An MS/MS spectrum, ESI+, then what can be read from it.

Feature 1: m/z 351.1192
110.0603 = 56 C6H8NO+
287.1011 = 75 C12H17NO7+•
289.1177 = 82 C15H17N2O4+
305.1140 = 166 C15H17N2O5+
307.1298 = 71 C15H19N2O5+
315.0966 = 87
333.1089 = 304 C16H17N2O6+
333.1465 = 131
334.0948 = 74
351.1198 = 999 C16H19N2O7+ precursor
Interpretation: The ion is C16H19N2O7+. Confidence 0.96. tR 74 s.

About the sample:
Source given for the study: environmental samples
Acquired on: Q Exactive
Preparation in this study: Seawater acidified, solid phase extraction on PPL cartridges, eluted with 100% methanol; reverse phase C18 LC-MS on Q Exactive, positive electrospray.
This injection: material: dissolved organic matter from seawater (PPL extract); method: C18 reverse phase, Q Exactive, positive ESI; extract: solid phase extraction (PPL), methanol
Data set: Lab ETNP 2017 and 2018
Tags: DOM, marine metabolomes
